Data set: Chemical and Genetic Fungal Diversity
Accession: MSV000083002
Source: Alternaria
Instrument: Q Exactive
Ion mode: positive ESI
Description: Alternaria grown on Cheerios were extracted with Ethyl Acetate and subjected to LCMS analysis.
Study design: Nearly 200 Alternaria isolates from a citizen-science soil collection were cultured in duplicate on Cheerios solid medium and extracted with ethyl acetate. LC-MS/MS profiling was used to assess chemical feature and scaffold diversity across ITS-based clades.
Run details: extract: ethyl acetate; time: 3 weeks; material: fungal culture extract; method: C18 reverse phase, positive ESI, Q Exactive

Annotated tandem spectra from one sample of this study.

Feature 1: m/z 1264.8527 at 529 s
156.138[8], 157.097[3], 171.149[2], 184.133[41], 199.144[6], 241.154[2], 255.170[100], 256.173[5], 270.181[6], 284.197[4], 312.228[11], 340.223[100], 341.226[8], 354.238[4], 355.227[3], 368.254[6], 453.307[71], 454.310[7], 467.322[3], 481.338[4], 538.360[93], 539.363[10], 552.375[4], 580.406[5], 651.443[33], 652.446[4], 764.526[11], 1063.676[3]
No annotation.

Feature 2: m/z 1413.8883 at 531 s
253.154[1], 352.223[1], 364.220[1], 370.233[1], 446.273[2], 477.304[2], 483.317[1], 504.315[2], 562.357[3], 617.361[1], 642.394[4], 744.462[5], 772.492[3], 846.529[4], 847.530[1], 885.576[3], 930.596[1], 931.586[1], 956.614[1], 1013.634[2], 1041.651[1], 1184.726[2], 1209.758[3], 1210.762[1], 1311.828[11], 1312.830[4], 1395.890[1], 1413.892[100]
Unassigned.

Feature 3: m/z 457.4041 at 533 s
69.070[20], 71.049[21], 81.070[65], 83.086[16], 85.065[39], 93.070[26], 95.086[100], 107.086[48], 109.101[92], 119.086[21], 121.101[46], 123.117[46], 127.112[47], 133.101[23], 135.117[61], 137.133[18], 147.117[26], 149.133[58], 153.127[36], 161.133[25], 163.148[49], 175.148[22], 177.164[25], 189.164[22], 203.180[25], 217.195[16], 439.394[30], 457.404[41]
Composition C31H53O2+; not identified further. (p = 0.99).
Peak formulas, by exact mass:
m/z 69.070 C5H9+
m/z 71.049 C4H7O+
m/z 81.070 C6H9+
m/z 83.086 C6H11+
m/z 85.065 C5H9O+
m/z 93.070 C7H9+
m/z 95.086 C7H11+
m/z 107.086 C8H11+
m/z 109.101 C8H13+
m/z 119.086 C9H11+
m/z 127.112 C8H15O+
m/z 137.133 C10H17+
m/z 149.133 C11H17+
m/z 153.127 C10H17O+
m/z 161.133 C12H17+
m/z 163.148 C12H19+
m/z 175.148 C13H19+
m/z 177.164 C13H21+
m/z 189.164 C14H21+
m/z 203.180 C15H23+
m/z 217.195 C16H25+
m/z 439.394 C31H51O+
m/z 457.404 precursor

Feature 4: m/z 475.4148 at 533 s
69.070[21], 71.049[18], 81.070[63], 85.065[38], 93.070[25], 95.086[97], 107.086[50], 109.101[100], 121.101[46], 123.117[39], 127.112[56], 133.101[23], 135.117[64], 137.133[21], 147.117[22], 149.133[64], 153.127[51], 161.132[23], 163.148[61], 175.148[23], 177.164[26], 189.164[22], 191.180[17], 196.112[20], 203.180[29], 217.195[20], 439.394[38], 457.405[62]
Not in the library, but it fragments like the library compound (CC(=O)OC(C)(C)C1CCC(C)(C2CCC3(C)C2CCC2C4(C)CCC(O)C(C)(C)C4CCC23C)O1) offset by -27.9949 = -CO. 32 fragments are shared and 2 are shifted. So [M+H]+ of C31H54O3. The scaffold is a hypothesis.
Peak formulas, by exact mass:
m/z 69.070 C5H9+
m/z 81.070 C6H9+
m/z 93.070 C7H9+
m/z 95.086 C7H11+
m/z 107.086 C8H11+
m/z 109.101 C8H13+
m/z 127.112 C8H15O+
m/z 137.133 C10H17+
m/z 149.133 C11H17+
m/z 161.132 C12H17+
m/z 163.148 C12H19+
m/z 175.148 C13H19+
m/z 189.164 C14H21+
m/z 191.180 C14H23+
m/z 203.180 C15H23+
m/z 217.195 C16H25+
m/z 439.394 C31H51O+
m/z 457.405 C31H53O2+

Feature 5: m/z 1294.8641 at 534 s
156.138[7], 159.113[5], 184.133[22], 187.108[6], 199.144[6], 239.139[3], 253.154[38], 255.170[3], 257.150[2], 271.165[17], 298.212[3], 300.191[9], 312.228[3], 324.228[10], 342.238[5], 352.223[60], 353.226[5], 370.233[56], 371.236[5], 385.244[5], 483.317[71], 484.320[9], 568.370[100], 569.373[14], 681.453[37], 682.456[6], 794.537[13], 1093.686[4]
No confident match or formula.

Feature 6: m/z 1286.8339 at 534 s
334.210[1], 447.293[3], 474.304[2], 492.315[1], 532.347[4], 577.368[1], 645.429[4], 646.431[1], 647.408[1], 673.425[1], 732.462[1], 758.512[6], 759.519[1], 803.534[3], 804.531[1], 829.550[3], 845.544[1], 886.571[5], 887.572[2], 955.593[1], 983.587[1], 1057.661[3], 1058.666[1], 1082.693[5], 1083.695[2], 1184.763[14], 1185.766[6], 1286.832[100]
No annotation.

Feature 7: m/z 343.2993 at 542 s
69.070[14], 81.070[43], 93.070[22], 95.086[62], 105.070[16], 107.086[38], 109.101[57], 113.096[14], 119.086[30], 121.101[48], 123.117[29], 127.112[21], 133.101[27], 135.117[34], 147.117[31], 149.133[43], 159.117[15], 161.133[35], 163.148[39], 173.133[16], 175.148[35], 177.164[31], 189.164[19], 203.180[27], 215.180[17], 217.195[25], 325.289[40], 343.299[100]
Level 3: related to the [M+H-H2O]+ ion of 24(S)-hydroxycholesterol, CC(C)C(O)CCC(C)C1CCC2C3CC=C4CC(O)CCC4(C)C3CCC12C, with -C3H6 (-42.0470 Da). (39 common, 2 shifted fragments) Ion formula C24H39O+.
Peak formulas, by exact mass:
m/z 69.070 C5H9+
m/z 81.070 C6H9+
m/z 93.070 C7H9+
m/z 95.086 C7H11+
m/z 105.070 C8H9+
m/z 107.086 C8H11+
m/z 109.101 C8H13+
m/z 119.086 C9H11+
m/z 127.112 C8H15O+
m/z 149.133 C11H17+
m/z 159.117 C12H15+
m/z 161.133 C12H17+
m/z 163.148 C12H19+
m/z 173.133 C13H17+
m/z 175.148 C13H19+
m/z 177.164 C13H21+
m/z 189.164 C14H21+
m/z 203.180 C15H23+
m/z 215.180 C16H23+
m/z 217.195 C16H25+
m/z 325.289 C24H37+
m/z 343.299 precursor

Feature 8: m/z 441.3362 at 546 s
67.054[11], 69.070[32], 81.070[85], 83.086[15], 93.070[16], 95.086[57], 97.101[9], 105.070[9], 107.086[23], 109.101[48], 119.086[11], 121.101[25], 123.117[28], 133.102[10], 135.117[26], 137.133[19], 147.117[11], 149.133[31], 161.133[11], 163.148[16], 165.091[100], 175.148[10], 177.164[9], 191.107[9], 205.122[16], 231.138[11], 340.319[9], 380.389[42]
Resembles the [M+H]+ spectrum of Alpha-Boswellic acid (CC1(C)CCC2(C)CCC3(C)C(=CCC4C5(C)CCC(O)C(C)(C(=O)O)C5CCC43C)C2C1, m/z 457.3676); the precursor differs by -CH4. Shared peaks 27, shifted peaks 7. Likely C29H44O3, observed as [M+H]+. Treat the relationship as a lead only.
Peak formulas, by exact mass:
m/z 67.054 C5H7+
m/z 69.070 C5H9+
m/z 81.070 C6H9+
m/z 83.086 C6H11+
m/z 93.070 C7H9+
m/z 95.086 C7H11+
m/z 97.101 C7H13+
m/z 105.070 C8H9+
m/z 107.086 C8H11+
m/z 109.101 C8H13+
m/z 119.086 C9H11+
m/z 137.133 C10H17+
m/z 149.133 C11H17+
m/z 161.133 C12H17+
m/z 163.148 C12H19+
m/z 175.148 C13H19+
m/z 177.164 C13H21+
m/z 191.107 C12H15O2+
m/z 205.122 C13H17O2+

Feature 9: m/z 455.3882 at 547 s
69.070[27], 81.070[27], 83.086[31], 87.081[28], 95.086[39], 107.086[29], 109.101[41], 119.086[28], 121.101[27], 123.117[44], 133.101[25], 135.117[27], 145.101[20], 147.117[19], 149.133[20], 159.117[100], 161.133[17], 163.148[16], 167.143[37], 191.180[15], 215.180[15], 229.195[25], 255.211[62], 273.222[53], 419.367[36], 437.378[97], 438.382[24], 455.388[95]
Composition C31H51O2+; not identified further. (p = 1.00).
Peak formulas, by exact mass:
m/z 69.070 C5H9+
m/z 81.070 C6H9+
m/z 83.086 C6H11+
m/z 87.081 C5H11O+
m/z 95.086 C7H11+
m/z 107.086 C8H11+
m/z 109.101 C8H13+
m/z 119.086 C9H11+
m/z 145.101 C11H13+
m/z 149.133 C11H17+
m/z 159.117 C12H15+
m/z 161.133 C12H17+
m/z 163.148 C12H19+
m/z 167.143 C11H19O+
m/z 191.180 C14H23+
m/z 215.180 C16H23+
m/z 229.195 C17H25+
m/z 255.211 C19H27+
m/z 273.222 C19H29O+
m/z 419.367 C31H47+
m/z 437.378 C31H49O+
m/z 455.388 precursor

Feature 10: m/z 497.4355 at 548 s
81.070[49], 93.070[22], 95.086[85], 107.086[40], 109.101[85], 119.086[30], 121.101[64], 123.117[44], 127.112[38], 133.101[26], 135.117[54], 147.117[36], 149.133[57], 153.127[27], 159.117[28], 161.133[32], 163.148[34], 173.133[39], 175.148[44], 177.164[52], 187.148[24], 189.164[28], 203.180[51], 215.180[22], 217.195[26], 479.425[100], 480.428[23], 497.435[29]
Level 3: related to the [M+H-H2O]+ ion of Panaxadiol, CC1(C)CCCC(C)(C2CCC3(C)C2C(O)CC2C4(C)CCC(O)C(C)(C)C4CCC23C)O1, with +C4H6 (+54.0470 Da). 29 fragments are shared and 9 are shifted. That gives C34H57O2+. The scaffold is a hypothesis.
Peak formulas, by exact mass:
m/z 81.070 C6H9+
m/z 93.070 C7H9+
m/z 95.086 C7H11+
m/z 107.086 C8H11+
m/z 109.101 C8H13+
m/z 119.086 C9H11+
m/z 127.112 C8H15O+
m/z 149.133 C11H17+
m/z 153.127 C10H17O+
m/z 159.117 C12H15+
m/z 161.133 C12H17+
m/z 163.148 C12H19+
m/z 173.133 C13H17+
m/z 175.148 C13H19+
m/z 177.164 C13H21+
m/z 187.148 C14H19+
m/z 189.164 C14H21+
m/z 203.180 C15H23+
m/z 215.180 C16H23+
m/z 217.195 C16H25+
m/z 479.425 C34H55O+
m/z 497.435 precursor

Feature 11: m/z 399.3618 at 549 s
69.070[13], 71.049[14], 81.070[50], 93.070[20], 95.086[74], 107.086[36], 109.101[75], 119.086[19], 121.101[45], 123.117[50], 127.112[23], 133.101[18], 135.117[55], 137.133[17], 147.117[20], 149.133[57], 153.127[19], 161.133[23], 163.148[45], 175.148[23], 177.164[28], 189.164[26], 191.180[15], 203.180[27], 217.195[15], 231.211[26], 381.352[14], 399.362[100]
Composition C28H47O+; not identified further. (p = 1.00).
Peak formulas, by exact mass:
m/z 69.070 C5H9+
m/z 71.049 C4H7O+
m/z 81.070 C6H9+
m/z 93.070 C7H9+
m/z 95.086 C7H11+
m/z 107.086 C8H11+
m/z 109.101 C8H13+
m/z 119.086 C9H11+
m/z 127.112 C8H15O+
m/z 137.133 C10H17+
m/z 149.133 C11H17+
m/z 153.127 C10H17O+
m/z 161.133 C12H17+
m/z 163.148 C12H19+
m/z 175.148 C13H19+
m/z 177.164 C13H21+
m/z 189.164 C14H21+
m/z 191.180 C14H23+
m/z 203.180 C15H23+
m/z 217.195 C16H25+
m/z 231.211 C17H27+
m/z 381.352 C28H45+
m/z 399.362 precursor

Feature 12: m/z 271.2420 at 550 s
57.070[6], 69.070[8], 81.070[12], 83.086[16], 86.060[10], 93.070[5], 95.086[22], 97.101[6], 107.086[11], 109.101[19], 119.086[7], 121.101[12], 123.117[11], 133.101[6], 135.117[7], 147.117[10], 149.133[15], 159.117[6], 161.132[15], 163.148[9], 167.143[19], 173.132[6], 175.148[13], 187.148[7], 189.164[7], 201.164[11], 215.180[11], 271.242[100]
Composition C20H31+; not identified further. (p = 1.00).
Peak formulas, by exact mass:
m/z 57.070 C4H9+
m/z 69.070 C5H9+
m/z 81.070 C6H9+
m/z 83.086 C6H11+
m/z 93.070 C7H9+
m/z 95.086 C7H11+
m/z 97.101 C7H13+
m/z 107.086 C8H11+
m/z 109.101 C8H13+
m/z 119.086 C9H11+
m/z 149.133 C11H17+
m/z 159.117 C12H15+
m/z 161.132 C12H17+
m/z 163.148 C12H19+
m/z 173.132 C13H17+
m/z 175.148 C13H19+
m/z 187.148 C14H19+
m/z 189.164 C14H21+
m/z 201.164 C15H21+
m/z 215.180 C16H23+
m/z 271.242 precursor

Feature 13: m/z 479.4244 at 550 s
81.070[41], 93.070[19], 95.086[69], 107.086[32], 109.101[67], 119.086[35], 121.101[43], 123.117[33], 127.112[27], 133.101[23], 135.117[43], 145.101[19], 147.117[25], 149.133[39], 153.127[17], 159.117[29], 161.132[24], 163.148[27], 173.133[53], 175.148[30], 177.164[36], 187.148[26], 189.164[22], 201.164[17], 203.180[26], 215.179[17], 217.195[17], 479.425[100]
Composition C34H55O+; not identified further. Another ion of the same compound would help confirm this. (p = 0.93) Possibly an in-source product of 10.
Peak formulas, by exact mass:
m/z 81.070 C6H9+
m/z 93.070 C7H9+
m/z 95.086 C7H11+
m/z 107.086 C8H11+
m/z 109.101 C8H13+
m/z 119.086 C9H11+
m/z 127.112 C8H15O+
m/z 145.101 C11H13+
m/z 149.133 C11H17+
m/z 153.127 C10H17O+
m/z 159.117 C12H15+
m/z 161.132 C12H17+
m/z 163.148 C12H19+
m/z 173.133 C13H17+
m/z 175.148 C13H19+
m/z 177.164 C13H21+
m/z 187.148 C14H19+
m/z 189.164 C14H21+
m/z 201.164 C15H21+
m/z 203.180 C15H23+
m/z 215.179 C16H23+
m/z 217.195 C16H25+
m/z 479.425 precursor

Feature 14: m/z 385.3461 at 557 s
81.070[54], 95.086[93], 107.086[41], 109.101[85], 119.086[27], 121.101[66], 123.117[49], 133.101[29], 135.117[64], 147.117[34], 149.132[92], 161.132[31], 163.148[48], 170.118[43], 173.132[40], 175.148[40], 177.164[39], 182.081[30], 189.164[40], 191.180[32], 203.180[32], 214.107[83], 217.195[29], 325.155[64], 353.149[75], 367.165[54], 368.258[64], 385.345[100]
Composition C27H45O+; not identified further. (p = 1.00).
Peak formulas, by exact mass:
m/z 81.070 C6H9+
m/z 95.086 C7H11+
m/z 107.086 C8H11+
m/z 109.101 C8H13+
m/z 119.086 C9H11+
m/z 149.132 C11H17+
m/z 161.132 C12H17+
m/z 163.148 C12H19+
m/z 173.132 C13H17+
m/z 175.148 C13H19+
m/z 177.164 C13H21+
m/z 189.164 C14H21+
m/z 191.180 C14H23+
m/z 203.180 C15H23+
m/z 217.195 C16H25+
m/z 385.345 precursor

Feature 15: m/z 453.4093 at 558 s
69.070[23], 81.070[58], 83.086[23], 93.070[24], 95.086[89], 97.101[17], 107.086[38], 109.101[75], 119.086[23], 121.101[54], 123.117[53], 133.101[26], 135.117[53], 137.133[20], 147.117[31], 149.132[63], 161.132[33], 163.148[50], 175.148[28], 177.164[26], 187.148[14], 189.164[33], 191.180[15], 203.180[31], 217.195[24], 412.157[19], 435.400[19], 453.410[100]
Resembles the [M+H-2H2O]+ spectrum of Protopanaxadiol (CC(C)=CCCC(C)(O)C1CCC2(C)C1C(O)CC1C3(C)CCC(O)C(C)(C)C3CCC12C, m/z 425.3778); the precursor differs by +C2H4. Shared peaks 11, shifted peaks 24. That gives C32H53O+. Treat the relationship as a lead only.
Peak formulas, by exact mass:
m/z 69.070 C5H9+
m/z 81.070 C6H9+
m/z 83.086 C6H11+
m/z 93.070 C7H9+
m/z 95.086 C7H11+
m/z 97.101 C7H13+
m/z 107.086 C8H11+
m/z 109.101 C8H13+
m/z 119.086 C9H11+
m/z 137.133 C10H17+
m/z 149.132 C11H17+
m/z 161.132 C12H17+
m/z 163.148 C12H19+
m/z 175.148 C13H19+
m/z 177.164 C13H21+
m/z 187.148 C14H19+
m/z 189.164 C14H21+
m/z 191.180 C14H23+
m/z 203.180 C15H23+
m/z 217.195 C16H25+
m/z 453.410 precursor

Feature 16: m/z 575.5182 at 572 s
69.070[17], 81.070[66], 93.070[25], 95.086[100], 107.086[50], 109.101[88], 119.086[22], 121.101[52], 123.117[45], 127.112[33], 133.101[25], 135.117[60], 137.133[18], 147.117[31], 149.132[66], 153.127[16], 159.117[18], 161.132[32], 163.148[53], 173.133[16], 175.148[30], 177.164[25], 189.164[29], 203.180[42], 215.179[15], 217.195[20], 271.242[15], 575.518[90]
Ion formula probably C41H67O+. (p = 0.63).
Peak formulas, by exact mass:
m/z 69.070 C5H9+
m/z 81.070 C6H9+
m/z 93.070 C7H9+
m/z 95.086 C7H11+
m/z 107.086 C8H11+
m/z 109.101 C8H13+
m/z 119.086 C9H11+
m/z 127.112 C8H15O+
m/z 137.133 C10H17+
m/z 149.132 C11H17+
m/z 153.127 C10H17O+
m/z 159.117 C12H15+
m/z 161.132 C12H17+
m/z 163.148 C12H19+
m/z 173.133 C13H17+
m/z 175.148 C13H19+
m/z 177.164 C13H21+
m/z 189.164 C14H21+
m/z 203.180 C15H23+
m/z 215.179 C16H23+
m/z 217.195 C16H25+
m/z 271.242 C20H31+
m/z 575.518 precursor

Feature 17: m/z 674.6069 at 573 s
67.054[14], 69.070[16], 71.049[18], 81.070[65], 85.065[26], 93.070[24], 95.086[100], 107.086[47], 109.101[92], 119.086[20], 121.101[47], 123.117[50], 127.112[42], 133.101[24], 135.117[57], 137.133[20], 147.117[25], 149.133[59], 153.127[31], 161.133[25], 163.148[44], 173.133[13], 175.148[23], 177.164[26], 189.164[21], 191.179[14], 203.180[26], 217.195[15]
C43H80NO4+ fits the precursor and fragments; [M+NH4]+ of C43H76O4. Structure not assigned.
Peak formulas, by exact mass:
m/z 67.054 C5H7+
m/z 69.070 C5H9+
m/z 71.049 C4H7O+
m/z 81.070 C6H9+
m/z 85.065 C5H9O+
m/z 93.070 C7H9+
m/z 95.086 C7H11+
m/z 107.086 C8H11+
m/z 109.101 C8H13+
m/z 119.086 C9H11+
m/z 127.112 C8H15O+
m/z 137.133 C10H17+
m/z 149.133 C11H17+
m/z 153.127 C10H17O+
m/z 161.133 C12H17+
m/z 163.148 C12H19+
m/z 173.133 C13H17+
m/z 175.148 C13H19+
m/z 177.164 C13H21+
m/z 189.164 C14H21+
m/z 191.179 C14H23+
m/z 203.180 C15H23+
m/z 217.195 C16H25+

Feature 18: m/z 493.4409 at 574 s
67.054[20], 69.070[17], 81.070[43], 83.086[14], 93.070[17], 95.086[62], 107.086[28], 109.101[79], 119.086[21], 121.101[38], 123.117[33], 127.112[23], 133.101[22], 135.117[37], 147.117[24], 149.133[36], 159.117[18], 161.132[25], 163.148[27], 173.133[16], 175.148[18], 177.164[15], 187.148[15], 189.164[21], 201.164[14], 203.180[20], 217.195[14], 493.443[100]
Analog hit: Protopanaxadiol | CC(C)=CCCC(C)(O)C1CCC2(C)C1C(O)CC1C3(C)CCC(O)C(C)(C)C3CCC12C | [M+H-2H2O]+ | delta +68.0626 | +C5H8. 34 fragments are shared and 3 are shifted. Ion formula C35H57O+. Treat the relationship as a lead only.
Peak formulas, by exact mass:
m/z 67.054 C5H7+
m/z 69.070 C5H9+
m/z 81.070 C6H9+
m/z 83.086 C6H11+
m/z 93.070 C7H9+
m/z 95.086 C7H11+
m/z 107.086 C8H11+
m/z 109.101 C8H13+
m/z 119.086 C9H11+
m/z 149.133 C11H17+
m/z 159.117 C12H15+
m/z 161.132 C12H17+
m/z 163.148 C12H19+
m/z 173.133 C13H17+
m/z 175.148 C13H19+
m/z 177.164 C13H21+
m/z 187.148 C14H19+
m/z 189.164 C14H21+
m/z 201.164 C15H21+
m/z 203.180 C15H23+
m/z 217.195 C16H25+
m/z 493.443 precursor

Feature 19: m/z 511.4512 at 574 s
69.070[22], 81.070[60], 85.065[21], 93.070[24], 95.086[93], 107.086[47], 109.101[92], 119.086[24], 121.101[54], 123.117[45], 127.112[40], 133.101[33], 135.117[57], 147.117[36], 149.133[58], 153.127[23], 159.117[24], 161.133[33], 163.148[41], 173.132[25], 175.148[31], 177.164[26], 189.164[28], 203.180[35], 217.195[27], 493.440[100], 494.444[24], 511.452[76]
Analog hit: Panaxadiol | CC1(C)CCCC(C)(C2CCC3(C)C2C(O)CC2C4(C)CCC(O)C(C)(C)C4CCC23C)O1 | [M+H-H2O]+ | delta +68.0626 | +C5H8. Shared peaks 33, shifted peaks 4. That gives C35H59O2+. Treat the relationship as a lead only.
Peak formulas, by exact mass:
m/z 69.070 C5H9+
m/z 81.070 C6H9+
m/z 93.070 C7H9+
m/z 95.086 C7H11+
m/z 107.086 C8H11+
m/z 109.101 C8H13+
m/z 119.086 C9H11+
m/z 127.112 C8H15O+
m/z 149.133 C11H17+
m/z 159.117 C12H15+
m/z 161.133 C12H17+
m/z 163.148 C12H19+
m/z 173.132 C13H17+
m/z 175.148 C13H19+
m/z 177.164 C13H21+
m/z 189.164 C14H21+
m/z 203.180 C15H23+
m/z 217.195 C16H25+
m/z 493.440 C35H57O+
m/z 511.452 precursor

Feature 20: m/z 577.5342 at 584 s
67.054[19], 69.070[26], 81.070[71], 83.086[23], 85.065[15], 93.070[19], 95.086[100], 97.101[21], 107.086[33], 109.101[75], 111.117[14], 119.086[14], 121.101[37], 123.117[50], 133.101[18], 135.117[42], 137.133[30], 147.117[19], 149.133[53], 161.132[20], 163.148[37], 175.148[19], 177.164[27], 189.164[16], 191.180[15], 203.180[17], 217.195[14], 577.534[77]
C41H69O+ fits the precursor and fragments; [M+H]+ of C41H68O. Structure not assigned.
Peak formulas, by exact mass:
m/z 67.054 C5H7+
m/z 69.070 C5H9+
m/z 81.070 C6H9+
m/z 83.086 C6H11+
m/z 85.065 C5H9O+
m/z 93.070 C7H9+
m/z 95.086 C7H11+
m/z 97.101 C7H13+
m/z 107.086 C8H11+
m/z 109.101 C8H13+
m/z 111.117 C8H15+
m/z 119.086 C9H11+
m/z 137.133 C10H17+
m/z 149.133 C11H17+
m/z 161.132 C12H17+
m/z 163.148 C12H19+
m/z 175.148 C13H19+
m/z 177.164 C13H21+
m/z 189.164 C14H21+
m/z 191.180 C14H23+
m/z 203.180 C15H23+
m/z 217.195 C16H25+
m/z 577.534 precursor

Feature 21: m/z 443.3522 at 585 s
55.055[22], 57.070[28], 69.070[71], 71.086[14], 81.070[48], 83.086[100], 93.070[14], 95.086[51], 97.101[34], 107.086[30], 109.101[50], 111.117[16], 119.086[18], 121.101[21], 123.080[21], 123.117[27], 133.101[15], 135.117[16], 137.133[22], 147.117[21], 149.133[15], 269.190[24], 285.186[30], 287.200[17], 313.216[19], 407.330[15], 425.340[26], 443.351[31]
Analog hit: cholestan-6-oxo-3,5-diol (LMST01010126) | CC(C)CCCC(C)C1CCC2C3CC(=O)C4(O)CC(O)CCC4(C)C3CCC12C | [M+H-H2O]+ | delta +42.0106 | +C2H2O. 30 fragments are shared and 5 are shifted. That gives C29H47O3+. Treat the relationship as a lead only.
Peak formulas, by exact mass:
m/z 55.055 C4H7+
m/z 57.070 C4H9+
m/z 69.070 C5H9+
m/z 71.086 C5H11+
m/z 81.070 C6H9+
m/z 83.086 C6H11+
m/z 93.070 C7H9+
m/z 95.086 C7H11+
m/z 97.101 C7H13+
m/z 107.086 C8H11+
m/z 109.101 C8H13+
m/z 111.117 C8H15+
m/z 119.086 C9H11+
m/z 123.080 C8H11O+
m/z 149.133 C11H17+
m/z 407.330 C29H43O+
m/z 425.340 C29H45O2+
m/z 443.351 precursor

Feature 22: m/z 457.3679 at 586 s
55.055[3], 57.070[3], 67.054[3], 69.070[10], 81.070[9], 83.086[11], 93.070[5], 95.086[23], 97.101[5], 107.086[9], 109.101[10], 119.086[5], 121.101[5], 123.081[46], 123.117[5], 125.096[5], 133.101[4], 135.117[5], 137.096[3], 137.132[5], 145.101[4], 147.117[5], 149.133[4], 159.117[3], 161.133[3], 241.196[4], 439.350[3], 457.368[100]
C30H49O3+; most likely C30H48O3 as [M+H]+. No structure assigned. (p = 0.84).
Peak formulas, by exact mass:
m/z 55.055 C4H7+
m/z 57.070 C4H9+
m/z 67.054 C5H7+
m/z 69.070 C5H9+
m/z 81.070 C6H9+
m/z 83.086 C6H11+
m/z 93.070 C7H9+
m/z 95.086 C7H11+
m/z 97.101 C7H13+
m/z 107.086 C8H11+
m/z 109.101 C8H13+
m/z 119.086 C9H11+
m/z 123.081 C8H11O+
m/z 125.096 C8H13O+
m/z 137.096 C9H13O+
m/z 137.132 C10H17+
m/z 145.101 C11H13+
m/z 149.133 C11H17+
m/z 159.117 C12H15+
m/z 161.133 C12H17+
m/z 241.196 C18H25+
m/z 457.368 precursor
